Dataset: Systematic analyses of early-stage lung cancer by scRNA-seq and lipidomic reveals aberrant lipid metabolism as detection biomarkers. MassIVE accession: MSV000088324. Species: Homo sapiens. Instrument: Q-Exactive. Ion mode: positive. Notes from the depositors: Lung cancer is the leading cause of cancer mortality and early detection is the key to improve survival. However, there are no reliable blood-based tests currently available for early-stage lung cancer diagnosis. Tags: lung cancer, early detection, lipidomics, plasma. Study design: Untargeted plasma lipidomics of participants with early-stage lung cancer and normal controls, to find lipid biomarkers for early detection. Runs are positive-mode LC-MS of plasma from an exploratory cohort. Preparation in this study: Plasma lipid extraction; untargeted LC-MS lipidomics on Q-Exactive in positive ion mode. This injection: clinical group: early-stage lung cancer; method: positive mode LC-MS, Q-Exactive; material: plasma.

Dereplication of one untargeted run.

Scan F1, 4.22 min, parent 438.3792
57.0706 9 C4H9+
59.0614 13
60.0816 7
71.0864 12 C5H11+
85.1019 8 C6H13+
88.1127 10
89.0605 64
90.9772 8
91.9335 7
102.1284 100
133.0865 27
239.1490 41 C10H23O6+ (C13H29N lost)
421.3531 25 C23H49O6+ (NH3 lost)
422.3555 7
Call: The ion is C23H52NO6+. Class: Organooxygen compounds.

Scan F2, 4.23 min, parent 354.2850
59.0501 22 C3H7O+
87.0448 11 C4H7O2+
89.0605 2
101.0968 3
103.0760 100 C5H11O2+
104.0793 4
119.0707 3
163.1332 3
175.1332 6 C9H19O3+ (C8H21NO3 lost)
354.2858 2 precursor
Call: Likely formula C17H36O6 ([M+NH4]+, ion C17H40NO6+). Class: Organooxygen compounds.
Ranked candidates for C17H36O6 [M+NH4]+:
CCCCOCCOCCOCOCCOCCOCCCC (42%)
none of these (58%)

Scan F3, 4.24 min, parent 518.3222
59.0613 35
71.0863 4 C5H11+
81.0704 2
86.0972 20 C5H12N+
88.1127 3
91.9282 8
91.9345 4
102.1281 3
104.1076 100 C5H14NO+
146.9817 19 C2H5NaO4P+
313.2740 11 C19H37O3+
459.2478 45 C21H41NaO7P+ (C3H9N lost)
460.2523 9
518.3225 58 precursor
Call: C24H50NO7P, seen as [M+Na]+: LPC 16:0. Branching and the place of the chain on the backbone are not determined.

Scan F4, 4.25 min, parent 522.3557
58.0402 2
59.0613 14
60.0817 8 C3H10N+
86.0972 27 C5H12N+
88.1127 2
104.1076 76 C5H14NO+
105.1109 2
125.0002 12 C2H6O4P+
184.0738 100
185.0774 3
504.3467 6 C26H51NO6P+ (H2O lost)
522.3568 44 precursor
Call: LPC 18:1, C26H52NO7P, [M+H]+; lysophosphatidylcholine by its class-specific fragments.

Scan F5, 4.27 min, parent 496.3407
57.0709 2
60.0817 7 C3H10N+
71.0865 3
85.1019 2
86.0972 25 C5H12N+
104.1077 82 C5H14NO+
105.1109 3
125.0003 11 C2H6O4P+
184.0739 100
185.0774 4
313.2758 3
478.3300 7 C24H49NO6P+ (H2O lost)
496.3411 52 precursor
Call: lysophosphatidylcholine; LPC 16:0; C24H50NO7P; [M+H]+.
